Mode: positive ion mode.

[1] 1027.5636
496.271 : 999
478.260 : 889
514.286 : 638
512.271 : 392
462.265 : 382
460.250 : 310
497.279 : 254
513.272 : 229
479.264 : 223
480.267 : 222
498.270 : 213
494.256 : 193
335.228 : 185 (C17H35O4S+)
515.279 : 178
353.241 : 176
536.270 : 112
461.252 : 103
336.238 : 101
-> Ion formula C52H87N2O14S2+; adduct and structure open. Likely class: Steroids and steroid derivatives. Observed at 4.0 min.

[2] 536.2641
148.006 : 999 (C4H6NO3S+)
518.257 : 368 (C26H41NNaO6S+)
500.245 : 212
411.247 : 158 (C24H36NaO4+)
393.239 : 147
536.262 : 130 (C26H43NNaO7S+ precursor)
519.253 : 126
335.234 : 99 (C22H32NaO+)
375.229 : 85
501.240 : 78
126.025 : 67
150.003 : 65
462.258 : 64
208.062 : 62 (C10H10NO4+)
429.251 : 56
337.240 : 56
484.250 : 54
520.255 : 50
-> Likely formula C26H43NO7S ([M+Na]+, ion C26H43NNaO7S+). Observed at 4.1 min.
Ranked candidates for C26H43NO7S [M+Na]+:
- CC(CCC(=O)NCCS(=O)(=O)O)C1CCC2C3C(OO)C=C4CC(O)CCC4(C)C3CCC12C (in silico) 0.07
- CC(CCC(=O)NCCS(=O)(=O)O)C1C=CC2C3C(O)C(O)C4CC(O)CCC4(C)C3CCC12C (in silico) 0.04
- CC(CCC(=O)NCCS(=O)(=O)O)C1CCC2C3C(O)C=C4CC(O)CCC4(C)C3CC(O)C12C (in silico) 0.04
- something else 0.85

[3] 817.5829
355.261 : 999 (C24H35O2+)
373.272 : 380 (C24H37O3+)
356.265 : 261
374.275 : 86
337.250 : 74 (C24H33O+)
213.164 : 29
357.270 : 28
391.284 : 24
338.256 : 24
207.138 : 24
319.240 : 23
245.157 : 18
241.194 : 18
159.122 : 17
313.215 : 16
261.187 : 16
227.179 : 14
247.165 : 14
-> Ion formula C48H81O10+; adduct and structure open. Likely class: Steroids and steroid derivatives. Observed at 4.4 min.
Ranked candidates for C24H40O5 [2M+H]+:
- cholic acid, CC(CCC(=O)O)C1CCC2C3C(O)CC4CC(O)CCC4(C)C3CC(O)C12C 0.30
- something else 0.70

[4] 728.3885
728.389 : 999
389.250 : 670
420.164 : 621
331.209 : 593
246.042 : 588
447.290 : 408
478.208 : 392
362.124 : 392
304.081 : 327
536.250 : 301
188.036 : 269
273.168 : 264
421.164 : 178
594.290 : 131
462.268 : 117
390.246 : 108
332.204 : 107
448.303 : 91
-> Unknown. Observed at 4.4 min.

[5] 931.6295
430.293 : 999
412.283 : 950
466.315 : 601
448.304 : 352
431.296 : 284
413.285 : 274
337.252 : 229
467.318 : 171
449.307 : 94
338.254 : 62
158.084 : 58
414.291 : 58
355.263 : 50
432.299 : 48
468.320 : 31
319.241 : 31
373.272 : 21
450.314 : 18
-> Ion formula C52H87N2O12+; adduct and structure open. Likely class: Steroids and steroid derivatives. Observed at 4.6 min.

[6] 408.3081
337.250 : 999 (C24H33O+)
354.277 : 836
227.144 : 562
319.241 : 525 (C24H31+)
213.164 : 496 (C16H21+)
209.134 : 482 (C16H17+)
199.150 : 419 (C15H19+)
227.179 : 285
338.256 : 279
211.149 : 269 (C16H19+)
159.118 : 264 (C12H15+)
157.102 : 256 (C12H13+)
185.134 : 253 (C14H17+)
145.102 : 251 (C11H13+)
355.265 : 250 (C24H35O2+)
100.080 : 249
225.164 : 210
229.159 : 192
-> Ion formula C24H42NO4+; adduct and structure open. Likely class: Steroids and steroid derivatives. Observed at 4.6 min.

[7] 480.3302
426.295 : 999
337.255 : 915 (C24H33O+)
172.097 : 607 (C8H14NO3+)
319.236 : 388
213.163 : 307 (C16H21+)
227.141 : 303
427.303 : 266
209.134 : 263 (C16H17+)
227.181 : 248 (C17H23+)
145.101 : 210 (C11H13+)
199.149 : 199 (C15H19+)
444.305 : 196
154.090 : 195
338.254 : 184
355.271 : 184
159.112 : 182
295.245 : 182
241.193 : 176 (C18H25+)
-> Formula C27H45NO6, ion [M+H]+. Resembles Ala-CA (CC(NC(=O)CCC(C)C1CCC2C3C(O)CC4CC(O)CCC4(C)C3CC(O)C12C)C(=O)O) but not peak for peak; possibly an isomer. Observed at 4.6 min.

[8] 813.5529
389.267 : 999 (C24H37O4+)
371.256 : 762 (C24H35O3+)
353.245 : 417 (C24H33O2+)
390.270 : 252
372.261 : 208
335.235 : 132 (C24H31O+)
355.261 : 125 (C24H35O2+)
354.250 : 125
407.277 : 93
373.268 : 62
391.275 : 38
336.238 : 33
408.283 : 33
325.252 : 29
337.252 : 24
271.170 : 24
343.261 : 23
356.264 : 22
-> Ion formula C48H77O10+; adduct and structure open. Observed at 4.6 min.

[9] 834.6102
355.261 : 999 (C24H35O2+)
373.271 : 960 (C24H37O3+)
431.275 : 617
356.265 : 261
374.275 : 248
426.321 : 215
391.284 : 75 (C24H39O4+)
427.323 : 60
337.250 : 46 (C24H33O+)
428.265 : 44 (C22H38NO7+)
449.286 : 43 (C33H37O+)
375.280 : 37
429.262 : 34
357.267 : 34
245.152 : 19
392.286 : 18
428.767 : 18
465.254 : 16
-> Ion formula C48H84NO10+; adduct and structure open. Likely class: Steroids and steroid derivatives. Observed at 5.0 min.

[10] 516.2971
462.267 : 999 (C26H40NO4S+)
337.249 : 736
208.064 : 447 (C7H14NO4S+)
227.143 : 369 (C16H19O+)
126.021 : 342 (C2H8NO3S+)
209.133 : 327 (C16H17+)
159.122 : 285 (C9H19S+)
319.243 : 281
213.158 : 272
135.118 : 251 (C10H15+)
463.263 : 234
338.256 : 190 (C16H36NO6+)
211.151 : 187
199.147 : 187 (C15H19+)
227.180 : 185 (C17H23+)
241.157 : 167 (C17H21O+)
143.088 : 164
157.105 : 152 (C9H17S+)
-> C26H45NO7S, [M+H]+: Taurocholic acid or an isomer (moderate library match). CC(CCC(=O)NCCS(=O)(=O)O)C1CCC2C3C(O)CC4CC(O)CCC4(C)C3CC(O)C12C Alternative with the same formula: taurohyocholic acid (CC(CCC(=O)NCCS(=O)(=O)O)C1CCC2C3C(O)C(O)C4CC(O)CCC4(C)C3CCC12C). Observed at 5.1 min.

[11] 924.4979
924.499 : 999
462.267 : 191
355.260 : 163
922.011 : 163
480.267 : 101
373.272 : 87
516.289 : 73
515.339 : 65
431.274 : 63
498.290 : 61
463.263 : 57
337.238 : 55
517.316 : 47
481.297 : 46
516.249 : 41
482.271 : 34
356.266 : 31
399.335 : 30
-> No annotation. Observed at 5.2 min.

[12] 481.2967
255.211 : 999 (C19H27+)
463.289 : 996 (C27H43O4S+)
383.330 : 625 (C27H43O+)
365.323 : 539 (C24H45S+)
213.164 : 494 (C16H21+)
161.135 : 488 (C9H21S+)
159.119 : 462 (C9H19S+)
145.103 : 451 (C11H13+)
273.223 : 316
147.119 : 307
253.197 : 301
384.327 : 261
131.091 : 256
366.326 : 252
149.131 : 249 (C11H17+)
215.176 : 248
464.294 : 234
173.137 : 228 (C10H21S+)
-> Ion formula C27H45O5S+; adduct and structure open. Likely class: Steroids and steroid derivatives. Observed at 5.3 min.

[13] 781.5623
355.261 : 999 (C24H35O2+)
373.272 : 402 (C24H37O3+)
356.265 : 262
374.276 : 100
337.251 : 82 (C24H33O+)
357.267 : 36
213.166 : 27
245.151 : 26
255.212 : 24
338.255 : 23
247.170 : 19
391.286 : 18
319.245 : 17
309.259 : 17
257.224 : 16
781.562 : 16 (C48H77O8+ precursor)
227.179 : 15
241.195 : 15
-> Ion formula C48H77O8+; adduct and structure open. Likely class: Steroids and steroid derivatives. Observed at 5.4 min.

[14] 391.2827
355.262 : 999 (C24H35O2+)
213.164 : 263 (C16H21+)
356.262 : 227
159.119 : 186 (C12H15+)
199.147 : 186 (C15H19+)
147.119 : 186 (C11H15+)
145.102 : 178 (C11H13+)
309.254 : 162
227.179 : 161 (C17H23+)
245.154 : 141 (C16H21O2+)
201.165 : 140 (C15H21+)
337.251 : 138 (C24H33O+)
161.135 : 126
133.103 : 121 (C10H13+)
185.133 : 116 (C14H17+)
107.089 : 112
255.210 : 105 (C19H27+)
131.089 : 102
-> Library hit: cholic acid; C24H40O5; [M+H-H2O]+; CC(CCC(=O)O)C1CCC2C3C(O)CC4CC(O)CCC4(C)C3CC(O)C12C. Ambiguous: Cygnocholic acid (CC(CCC(=O)O)C1CC(O)C2C3C(O)CC4CC(O)CCC4(C)C3CCC12C) fits too. Compound class: Steroids and steroid derivatives. Observed at 5.4 min.

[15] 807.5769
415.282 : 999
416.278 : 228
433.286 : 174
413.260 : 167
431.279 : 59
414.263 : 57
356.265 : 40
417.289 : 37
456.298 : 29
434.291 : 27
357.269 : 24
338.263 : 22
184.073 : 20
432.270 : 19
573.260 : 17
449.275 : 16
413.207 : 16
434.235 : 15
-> Ion formula C48H80NaO8+; adduct and structure open. Likely class: Steroids and steroid derivatives. Observed at 5.7 min.

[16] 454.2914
313.272 : 999 (C19H37O3+)
282.282 : 294 (C18H36NO+)
431.271 : 215
314.270 : 197 (C18H36NO3+)
413.255 : 154
216.184 : 77
239.234 : 74
283.279 : 73
189.089 : 60
173.022 : 56
213.161 : 55
147.103 : 53 (C7H15O3+)
215.184 : 53
159.124 : 51
287.206 : 48
213.135 : 48
216.066 : 45
255.206 : 45
-> lysophosphatidylethanolamine; LPE 16:0; C21H44NO7P; [M+H]+. The spectrum gives chain length, not branching or attachment site. Observed at 5.8 min.

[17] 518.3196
459.246 : 999 (C21H41NaO7P+)
104.111 : 375
146.985 : 337 (C4H4O4P+)
313.272 : 285 (C19H37O3+)
460.250 : 226
184.075 : 208
518.321 : 73 (C24H50NNaO7P+ precursor)
314.276 : 72
415.218 : 51
337.256 : 49
126.022 : 47
459.121 : 42
461.251 : 37
463.262 : 35
462.277 : 31
227.146 : 30
176.995 : 30
199.151 : 25
-> [M+Na]+ of LPC 16:0, C24H50NO7P. Observed at 5.9 min.

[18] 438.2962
266.283 : 999 (C18H36N+)
284.294 : 249 (C18H38NO+)
267.288 : 177
155.013 : 59
364.259 : 48 (C18H39NO4P+)
285.299 : 36
438.299 : 32 (C21H45NO6P+ precursor)
420.276 : 28
98.987 : 23
268.291 : 15
-> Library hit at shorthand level: LPE O-16:1 | C21H44NO6P | [M+H]+. Belongs to ether lysophosphatidylethanolamine. Observed at 6.0 min.

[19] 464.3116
292.299 : 999 (C20H38N+)
310.307 : 252
293.301 : 212
311.306 : 64
155.012 : 63
390.271 : 50
98.985 : 48 (H4O4P+)
464.305 : 46
446.287 : 39
140.067 : 36
95.088 : 27
107.092 : 22
173.016 : 21
109.106 : 19
294.307 : 19
130.053 : 19
367.342 : 17
293.233 : 14
-> Likely formula C23H46NO6P ([M+H]+, ion C23H47NO6P+). Likely class: Glycerophospholipids. Observed at 6.1 min.
Ranked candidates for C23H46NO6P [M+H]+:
- CCCCCC=CCC=CCCCCCCCCNCCOP(=O)(O)OCC(O)CO (in silico) 0.14
- something else 0.86

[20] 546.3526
487.281 : 999 (C23H45NaO7P+)
341.302 : 295 (C21H41O3+)
104.109 : 263
146.983 : 261
488.282 : 200
184.070 : 95
342.301 : 60
341.253 : 55
443.257 : 47
176.992 : 39 (C3H7NaO5P+)
489.287 : 37
95.094 : 29
301.130 : 28
343.307 : 24
487.142 : 24
485.262 : 21
363.273 : 19
488.159 : 19
-> Tentative: LPC 18:0 (C26H54NO7P, [M+Na]+). Branching and the place of the chain on the backbone are not determined. Class: lysophosphatidylcholine. Observed at 6.4 min.

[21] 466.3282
294.314 : 999 (C20H40N+)
295.319 : 202
312.329 : 115 (C20H42NO+)
448.319 : 62 (C23H47NO5P+)
392.304 : 60
155.007 : 56
368.357 : 39
313.337 : 38
368.322 : 37
313.306 : 36
311.296 : 36
310.294 : 32
120.092 : 30
392.225 : 30
274.147 : 27
197.126 : 26
98.977 : 25
448.284 : 22
-> Likely formula C23H48NO6P ([M+H]+, ion C23H49NO6P+). Likely class: Glycerophospholipids. Observed at 6.6 min.
Ranked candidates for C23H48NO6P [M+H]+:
- CCCCCCCCC=CCCCCCCCCNCCOP(=O)(O)OCC(O)CO (in silico) 0.09
- something else 0.91

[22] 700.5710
264.269 : 999 (C18H34N+)
184.074 : 212
265.270 : 199
282.278 : 169 (C18H36NO+)
226.952 : 111
252.271 : 102 (C17H34N+)
520.507 : 93 (C34H66NO2+)
521.515 : 50
256.264 : 41 (C16H34NO+)
502.508 : 37
158.967 : 32
253.266 : 31
247.244 : 27
682.548 : 24
264.194 : 22
504.518 : 21
266.276 : 20
282.227 : 17
-> HexCer 18:1;O2/16:0, C40H77NO8, [M+H]+; hexosylceramide by its class-specific fragments. Observed at 8.6 min.

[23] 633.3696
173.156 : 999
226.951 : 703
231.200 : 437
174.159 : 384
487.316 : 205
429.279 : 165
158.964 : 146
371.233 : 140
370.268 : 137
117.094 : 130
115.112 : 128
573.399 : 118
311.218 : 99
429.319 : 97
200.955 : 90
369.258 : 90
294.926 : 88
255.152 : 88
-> Unassigned. Observed at 8.9 min.

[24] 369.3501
147.118 : 999 (C11H15+)
161.135 : 508
175.148 : 506 (C13H19+)
135.119 : 382 (C10H15+)
109.102 : 343 (C8H13+)
215.181 : 298 (C16H23+)
369.349 : 281 (C27H45+ precursor)
133.107 : 271
119.089 : 269
107.088 : 187
162.138 : 182
163.151 : 175
148.118 : 151
149.135 : 151
95.089 : 146
105.074 : 132
121.108 : 129
201.166 : 121 (C15H21+)
-> Ion formula C27H45+; adduct and structure open. Likely class: Steroids and steroid derivatives. Observed at 9.2 min.

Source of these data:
Source given for the study: animalia
Mass spectrometer: maXis
Preparation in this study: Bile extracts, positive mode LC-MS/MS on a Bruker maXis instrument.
Method: positive mode LC-MS/MS, maXis
Material: bile
Title: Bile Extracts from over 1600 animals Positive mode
Keywords: Bile Acids, Animals, Bile Salts
Repository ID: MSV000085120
